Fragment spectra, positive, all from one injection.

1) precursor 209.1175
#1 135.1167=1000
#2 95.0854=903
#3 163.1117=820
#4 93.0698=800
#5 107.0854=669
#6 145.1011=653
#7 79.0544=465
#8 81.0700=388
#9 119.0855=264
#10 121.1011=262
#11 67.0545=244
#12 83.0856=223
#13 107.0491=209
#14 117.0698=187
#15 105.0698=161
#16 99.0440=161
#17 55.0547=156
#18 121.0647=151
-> The ion is C12H17O3+. (p = 1.00). Retention time: 2.6 min.
Assigned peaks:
  163.1117 C11H15O+ loss of CH2O2
  145.1011 C11H13+ loss of CH2O2 + H2O
  135.1167 C10H15+ loss of C2H2O3
  121.0647 C8H9O+ loss of C4H8O2
  119.0855 C9H11+ loss of C3H6O3
  117.0698 C9H9+ loss of C3H8O3
  107.0854 C8H11+
  107.0491 C7H7O+
  105.0698 C8H9+
  99.0440 C5H7O2+
  95.0854 C7H11+
  93.0698 C7H9+
  83.0856 C6H11+
  81.0700 C6H9+
  79.0544 C6H7+
  67.0545 C5H7+
  55.0547 C4H7+

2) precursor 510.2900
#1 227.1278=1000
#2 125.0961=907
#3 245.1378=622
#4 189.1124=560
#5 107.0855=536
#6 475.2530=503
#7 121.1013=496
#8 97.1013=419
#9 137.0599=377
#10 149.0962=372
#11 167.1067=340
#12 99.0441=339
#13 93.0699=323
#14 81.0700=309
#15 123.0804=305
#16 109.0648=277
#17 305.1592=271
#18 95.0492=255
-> C23H44NO11+; most likely C23H40O11 as [M+NH4]+. No structure assigned. (p = 0.98). Retention time: 2.8 min.
Assigned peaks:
  475.2530 C23H39O10+ loss of H2O + NH3
  305.1592 C14H25O7+
  245.1378 C12H21O5+
  227.1278 C12H19O4+
  189.1124 C9H17O4+
  167.1067 C10H15O2+
  149.0962 C10H13O+
  137.0599 C8H9O2+
  109.0648 C7H9O+
  107.0855 C8H11+
  99.0441 C5H7O2+
  97.1013 C7H13+
  95.0492 C6H7O+
  93.0699 C7H9+
  81.0700 C6H9+

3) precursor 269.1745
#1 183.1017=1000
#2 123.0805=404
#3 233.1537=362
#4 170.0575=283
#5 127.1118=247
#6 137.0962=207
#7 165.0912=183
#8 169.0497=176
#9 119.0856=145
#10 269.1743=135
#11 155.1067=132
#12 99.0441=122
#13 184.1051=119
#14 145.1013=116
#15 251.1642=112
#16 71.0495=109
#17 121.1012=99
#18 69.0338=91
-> The ion is C15H25O4+. (p = 1.00). Retention time: 2.6 min.
Assigned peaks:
  269.1743 precursor
  251.1642 C15H23O3+ loss of H2O
  233.1537 C15H21O2+ loss of 2 H2O
  183.1017 C10H15O3+ loss of C5H10O
  170.0575 C8H10O4+•
  169.0497 C8H9O4+
  165.0912 C10H13O2+
  155.1067 C9H15O2+
  145.1013 C11H13+
  137.0962 C9H13O+
  127.1118 C8H15O+
  119.0856 C9H11+
  99.0441 C5H7O2+
  71.0495 C4H7O+
  69.0338 C4H5O+

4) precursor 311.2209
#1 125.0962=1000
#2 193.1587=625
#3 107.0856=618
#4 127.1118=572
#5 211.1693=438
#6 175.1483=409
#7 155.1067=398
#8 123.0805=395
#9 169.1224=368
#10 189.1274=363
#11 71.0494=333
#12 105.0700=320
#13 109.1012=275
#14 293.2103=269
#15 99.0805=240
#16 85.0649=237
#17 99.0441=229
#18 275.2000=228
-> The ion is C18H31O4+. (p = 1.00). Retention time: 2.8 min.
Assigned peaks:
  293.2103 C18H29O3+ loss of H2O
  275.2000 C18H27O2+ loss of 2 H2O
  211.1693 C13H23O2+
  193.1587 C13H21O+
  175.1483 C13H19+
  169.1224 C10H17O2+
  155.1067 C9H15O2+
  127.1118 C8H15O+
  109.1012 C8H13+
  107.0856 C8H11+
  105.0700 C8H9+
  99.0805 C6H11O+
  99.0441 C5H7O2+
  85.0649 C5H9O+
  71.0494 C4H7O+

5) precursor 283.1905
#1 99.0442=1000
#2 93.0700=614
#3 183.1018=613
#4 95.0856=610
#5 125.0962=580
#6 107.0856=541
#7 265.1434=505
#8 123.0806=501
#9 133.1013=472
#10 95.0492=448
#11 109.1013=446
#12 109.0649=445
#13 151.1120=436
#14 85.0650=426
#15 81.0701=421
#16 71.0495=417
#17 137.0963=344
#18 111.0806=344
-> The ion is C16H27O4+. (p = 0.93). Retention time: 2.6 min.
Assigned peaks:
  183.1018 C10H15O3+
  151.1120 C10H15O+
  137.0963 C9H13O+
  133.1013 C10H13+
  111.0806 C7H11O+
  109.1013 C8H13+
  109.0649 C7H9O+
  107.0856 C8H11+
  99.0442 C5H7O2+
  95.0856 C7H11+
  95.0492 C6H7O+
  93.0700 C7H9+
  85.0650 C5H9O+
  81.0701 C6H9+
  71.0495 C4H7O+

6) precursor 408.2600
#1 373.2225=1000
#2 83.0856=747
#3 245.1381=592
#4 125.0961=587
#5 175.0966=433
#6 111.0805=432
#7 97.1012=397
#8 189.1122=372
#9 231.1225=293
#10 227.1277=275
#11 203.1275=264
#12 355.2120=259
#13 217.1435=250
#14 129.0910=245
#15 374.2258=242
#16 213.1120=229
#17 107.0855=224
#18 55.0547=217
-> C19H38NO8+; most likely C19H34O8 as [M+NH4]+. No structure assigned. (p = 0.99). Retention time: 2.8 min.
Assigned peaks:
  373.2225 C19H33O7+ loss of H2O + NH3
  355.2120 C19H31O6+ loss of 2 H2O + NH3
  245.1381 C12H21O5+
  231.1225 C11H19O5+
  217.1435 C11H21O4+
  213.1120 C11H17O4+
  203.1275 C10H19O4+
  189.1122 C9H17O4+
  175.0966 C8H15O4+
  129.0910 C7H13O2+
  111.0805 C7H11O+
  107.0855 C8H11+
  97.1012 C7H13+
  83.0856 C6H11+
  55.0547 C4H7+

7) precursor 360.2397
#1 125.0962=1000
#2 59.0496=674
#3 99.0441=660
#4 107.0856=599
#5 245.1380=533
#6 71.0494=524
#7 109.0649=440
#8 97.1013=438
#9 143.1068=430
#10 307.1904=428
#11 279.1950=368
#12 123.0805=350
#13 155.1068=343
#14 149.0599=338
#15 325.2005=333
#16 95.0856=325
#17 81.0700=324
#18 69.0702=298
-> C18H34NO6+; most likely C18H30O6 as [M+NH4]+. No structure assigned. (p = 0.97). Retention time: 2.6 min.
Assigned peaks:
  325.2005 C18H29O5+ loss of H2O + NH3
  307.1904 C18H27O4+ loss of 2 H2O + NH3
  279.1950 C17H27O3+ loss of CH7NO3
  245.1380 C12H21O5+
  155.1068 C9H15O2+
  149.0599 C9H9O2+
  143.1068 C8H15O2+
  109.0649 C7H9O+
  107.0856 C8H11+
  99.0441 C5H7O2+
  97.1013 C7H13+
  95.0856 C7H11+
  81.0700 C6H9+
  71.0494 C4H7O+
  69.0702 C5H9+
  59.0496 C3H7O+

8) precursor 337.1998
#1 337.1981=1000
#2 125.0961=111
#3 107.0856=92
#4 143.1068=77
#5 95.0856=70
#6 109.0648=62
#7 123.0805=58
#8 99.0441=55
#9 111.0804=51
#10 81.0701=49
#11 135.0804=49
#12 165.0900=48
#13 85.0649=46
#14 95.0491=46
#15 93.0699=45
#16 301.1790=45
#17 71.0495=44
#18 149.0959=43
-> No confident match or formula. Retention time: 2.7 min.

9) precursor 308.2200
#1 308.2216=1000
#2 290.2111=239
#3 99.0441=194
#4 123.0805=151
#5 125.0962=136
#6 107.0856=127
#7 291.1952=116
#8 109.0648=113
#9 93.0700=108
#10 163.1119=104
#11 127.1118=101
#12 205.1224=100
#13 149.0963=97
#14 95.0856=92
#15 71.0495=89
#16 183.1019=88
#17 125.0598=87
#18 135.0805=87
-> The ion is C18H30NO3+. (p = 0.99). Retention time: 2.7 min.
Assigned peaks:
  308.2216 precursor
  291.1952 C18H27O3+ loss of NH3
  290.2111 C18H28NO2+ loss of H2O
  205.1224 C13H17O2+
  183.1019 C10H15O3+
  163.1119 C11H15O+
  149.0963 C10H13O+
  127.1118 C8H15O+
  125.0598 C7H9O2+
  109.0648 C7H9O+
  107.0856 C8H11+
  99.0441 C5H7O2+
  95.0856 C7H11+
  93.0700 C7H9+
  71.0495 C4H7O+

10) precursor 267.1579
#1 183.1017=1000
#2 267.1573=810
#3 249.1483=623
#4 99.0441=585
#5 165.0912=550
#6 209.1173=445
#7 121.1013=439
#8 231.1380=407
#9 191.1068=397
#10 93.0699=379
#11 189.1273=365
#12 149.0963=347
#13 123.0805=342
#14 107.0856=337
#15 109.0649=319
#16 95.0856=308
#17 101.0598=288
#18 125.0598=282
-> No annotation. Retention time: 2.7 min.

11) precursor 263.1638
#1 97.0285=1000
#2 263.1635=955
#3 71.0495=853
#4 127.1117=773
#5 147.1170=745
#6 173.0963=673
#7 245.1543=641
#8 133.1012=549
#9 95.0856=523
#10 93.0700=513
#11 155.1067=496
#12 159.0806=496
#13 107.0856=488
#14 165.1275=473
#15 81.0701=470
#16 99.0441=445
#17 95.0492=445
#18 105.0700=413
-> The ion is C16H23O3+. (p = 1.00). Retention time: 2.7 min.
Assigned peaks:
  263.1635 precursor
  245.1543 C16H21O2+ loss of H2O
  173.0963 C12H13O+ loss of C4H10O2
  165.1275 C11H17O+ loss of C5H6O2
  159.0806 C11H11O+
  155.1067 C9H15O2+
  147.1170 C11H15+
  133.1012 C10H13+
  127.1117 C8H15O+
  107.0856 C8H11+
  105.0700 C8H9+
  99.0441 C5H7O2+
  97.0285 C5H5O2+
  95.0856 C7H11+
  95.0492 C6H7O+
  93.0700 C7H9+
  81.0701 C6H9+
  71.0495 C4H7O+

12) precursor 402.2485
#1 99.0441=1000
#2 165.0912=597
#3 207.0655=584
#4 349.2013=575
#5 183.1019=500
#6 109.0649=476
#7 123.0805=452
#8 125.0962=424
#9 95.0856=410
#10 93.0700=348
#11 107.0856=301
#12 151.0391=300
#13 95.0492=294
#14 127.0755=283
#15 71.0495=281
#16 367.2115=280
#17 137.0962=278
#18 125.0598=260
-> C20H36NO7+; most likely C20H32O7 as [M+NH4]+. No structure assigned. (p = 0.98). Retention time: 2.6 min.
Assigned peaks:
  367.2115 C20H31O6+ loss of H2O + NH3
  349.2013 C20H29O5+ loss of 2 H2O + NH3
  207.0655 C11H11O4+
  183.1019 C10H15O3+
  165.0912 C10H13O2+
  151.0391 C8H7O3+
  137.0962 C9H13O+
  127.0755 C7H11O2+
  125.0598 C7H9O2+
  109.0649 C7H9O+
  107.0856 C8H11+
  99.0441 C5H7O2+
  95.0856 C7H11+
  95.0492 C6H7O+
  93.0700 C7H9+
  71.0495 C4H7O+

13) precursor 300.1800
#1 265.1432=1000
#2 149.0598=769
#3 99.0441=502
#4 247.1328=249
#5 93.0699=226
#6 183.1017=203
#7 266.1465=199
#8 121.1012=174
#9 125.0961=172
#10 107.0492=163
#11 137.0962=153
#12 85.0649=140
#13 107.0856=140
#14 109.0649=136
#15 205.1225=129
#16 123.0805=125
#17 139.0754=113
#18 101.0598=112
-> C15H26NO5+; most likely C15H22O5 as [M+NH4]+. No structure assigned. (p = 0.95). Retention time: 2.6 min.
Assigned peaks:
  265.1432 C15H21O4+ loss of H2O + NH3
  247.1328 C15H19O3+ loss of 2 H2O + NH3
  205.1225 C13H17O2+ loss of C2H9NO3
  183.1017 C10H15O3+
  149.0598 C9H9O2+
  139.0754 C8H11O2+
  137.0962 C9H13O+
  109.0649 C7H9O+
  107.0856 C8H11+
  107.0492 C7H7O+
  101.0598 C5H9O2+
  99.0441 C5H7O2+
  93.0699 C7H9+
  85.0649 C5H9O+

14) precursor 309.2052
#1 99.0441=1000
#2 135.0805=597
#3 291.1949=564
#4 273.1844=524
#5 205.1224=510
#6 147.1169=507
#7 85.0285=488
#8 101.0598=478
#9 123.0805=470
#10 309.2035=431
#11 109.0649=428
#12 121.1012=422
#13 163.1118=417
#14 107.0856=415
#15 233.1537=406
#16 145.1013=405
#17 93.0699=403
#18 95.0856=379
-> The ion is C18H29O4+. (p = 0.97). Retention time: 2.6 min.
Assigned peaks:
  309.2035 precursor
  291.1949 C18H27O3+ loss of H2O
  273.1844 C18H25O2+ loss of 2 H2O
  233.1537 C15H21O2+ loss of C3H8O2
  205.1224 C13H17O2+
  163.1118 C11H15O+
  147.1169 C11H15+
  145.1013 C11H13+
  109.0649 C7H9O+
  107.0856 C8H11+
  101.0598 C5H9O2+
  99.0441 C5H7O2+
  95.0856 C7H11+
  93.0699 C7H9+
  85.0285 C4H5O2+

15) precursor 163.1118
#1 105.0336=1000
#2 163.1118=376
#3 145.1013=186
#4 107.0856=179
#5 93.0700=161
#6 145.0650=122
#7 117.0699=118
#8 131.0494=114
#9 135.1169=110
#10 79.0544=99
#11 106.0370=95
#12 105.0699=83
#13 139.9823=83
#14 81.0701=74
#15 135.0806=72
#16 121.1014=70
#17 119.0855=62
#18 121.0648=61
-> The ion is C11H15O+. (p = 1.00). Retention time: 2.7 min.
Assigned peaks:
  163.1118 precursor
  145.1013 C11H13+ loss of H2O
  135.1169 C10H15+ loss of CO
  121.0648 C8H9O+ loss of C3H6
  119.0855 C9H11+ loss of C2H4O
  117.0699 C9H9+ loss of C2H6O
  107.0856 C8H11+ loss of C3H4O
  105.0699 C8H9+ loss of C3H6O
  105.0336 C7H5O+ loss of C4H10
  93.0700 C7H9+ loss of C4H6O
  81.0701 C6H9+ loss of C5H6O
  79.0544 C6H7+ loss of C5H8O

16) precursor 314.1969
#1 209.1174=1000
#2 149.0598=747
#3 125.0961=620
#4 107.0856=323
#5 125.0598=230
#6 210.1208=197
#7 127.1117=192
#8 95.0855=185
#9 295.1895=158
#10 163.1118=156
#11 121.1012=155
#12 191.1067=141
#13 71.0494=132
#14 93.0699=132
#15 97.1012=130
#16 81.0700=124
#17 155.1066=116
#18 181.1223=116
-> The ion is C16H28NO5+. Another ion of the same compound would help confirm this. (p = 0.91). Retention time: 2.8 min.
Assigned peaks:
  209.1174 C12H17O3+
  181.1223 C11H17O2+
  163.1118 C11H15O+
  155.1066 C9H15O2+
  149.0598 C9H9O2+
  127.1117 C8H15O+
  125.0598 C7H9O2+
  107.0856 C8H11+
  97.1012 C7H13+
  95.0855 C7H11+
  93.0699 C7H9+
  81.0700 C6H9+
  71.0494 C4H7O+

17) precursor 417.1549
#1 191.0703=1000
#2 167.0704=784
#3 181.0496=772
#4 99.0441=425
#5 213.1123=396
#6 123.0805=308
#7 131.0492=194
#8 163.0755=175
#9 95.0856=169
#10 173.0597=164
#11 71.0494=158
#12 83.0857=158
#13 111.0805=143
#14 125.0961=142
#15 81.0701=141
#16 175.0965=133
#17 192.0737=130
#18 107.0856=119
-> The ion is C22H25O8+. (p = 0.96). Retention time: 2.7 min.
Assigned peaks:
  213.1123 C11H17O4+
  191.0703 C11H11O3+
  181.0496 C9H9O4+
  175.0965 C8H15O4+
  173.0597 C11H9O2+
  167.0704 C9H11O3+
  163.0755 C10H11O2+
  131.0492 C9H7O+
  111.0805 C7H11O+
  107.0856 C8H11+
  99.0441 C5H7O2+
  95.0856 C7H11+
  83.0857 C6H11+
  81.0701 C6H9+
  71.0494 C4H7O+

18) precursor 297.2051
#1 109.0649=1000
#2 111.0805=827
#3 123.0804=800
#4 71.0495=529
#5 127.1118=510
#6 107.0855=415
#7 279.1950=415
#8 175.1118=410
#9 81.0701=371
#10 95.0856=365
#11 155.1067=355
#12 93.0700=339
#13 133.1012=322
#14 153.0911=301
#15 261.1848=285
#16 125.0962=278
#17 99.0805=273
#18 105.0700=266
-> Ion formula probably C17H29O4+. (p = 0.81). Retention time: 2.7 min.
Assigned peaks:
  279.1950 C17H27O3+ loss of H2O
  261.1848 C17H25O2+ loss of 2 H2O
  155.1067 C9H15O2+
  153.0911 C9H13O2+
  133.1012 C10H13+
  127.1118 C8H15O+
  111.0805 C7H11O+
  109.0649 C7H9O+
  107.0855 C8H11+
  105.0700 C8H9+
  99.0805 C6H11O+
  95.0856 C7H11+
  93.0700 C7H9+
  81.0701 C6H9+
  71.0495 C4H7O+

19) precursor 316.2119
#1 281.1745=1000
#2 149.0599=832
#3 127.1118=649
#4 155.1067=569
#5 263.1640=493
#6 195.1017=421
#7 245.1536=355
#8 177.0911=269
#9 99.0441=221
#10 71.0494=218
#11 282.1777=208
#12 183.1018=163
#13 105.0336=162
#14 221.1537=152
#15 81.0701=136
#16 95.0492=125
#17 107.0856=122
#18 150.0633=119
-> C16H30NO5+; most likely C16H26O5 as [M+NH4]+. No structure assigned. (p = 0.96). Retention time: 2.7 min.
Assigned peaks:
  281.1745 C16H25O4+ loss of H2O + NH3
  263.1640 C16H23O3+ loss of 2 H2O + NH3
  245.1536 C16H21O2+ loss of H9NO3
  221.1537 C14H21O2+ loss of C2H9NO3
  183.1018 C10H15O3+
  155.1067 C9H15O2+
  149.0599 C9H9O2+
  127.1118 C8H15O+
  107.0856 C8H11+
  105.0336 C7H5O+
  99.0441 C5H7O2+
  95.0492 C6H7O+
  81.0701 C6H9+
  71.0494 C4H7O+

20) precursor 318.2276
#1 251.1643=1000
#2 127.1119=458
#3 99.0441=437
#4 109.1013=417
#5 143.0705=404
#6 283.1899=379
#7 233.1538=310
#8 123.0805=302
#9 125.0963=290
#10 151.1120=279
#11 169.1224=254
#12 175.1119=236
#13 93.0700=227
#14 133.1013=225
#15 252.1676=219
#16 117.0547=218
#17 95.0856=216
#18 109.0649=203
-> C16H32NO5+; most likely C16H28O5 as [M+NH4]+. No structure assigned. (p = 0.95). Retention time: 2.6 min.
Assigned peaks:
  283.1899 C16H27O4+ loss of H2O + NH3
  251.1643 C15H23O3+ loss of CH9NO2
  233.1538 C15H21O2+ loss of CH11NO3
  169.1224 C10H17O2+
  151.1120 C10H15O+
  143.0705 C7H11O3+
  133.1013 C10H13+
  127.1119 C8H15O+
  117.0547 C5H9O3+
  109.1013 C8H13+
  109.0649 C7H9O+
  99.0441 C5H7O2+
  95.0856 C7H11+
  93.0700 C7H9+

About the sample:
Organism or sample type: Homo sapiens
MS platform: Q Exactive
Extract: ethanol-water (9:1)
Time: day 3
Material: oral cavity swab
Method: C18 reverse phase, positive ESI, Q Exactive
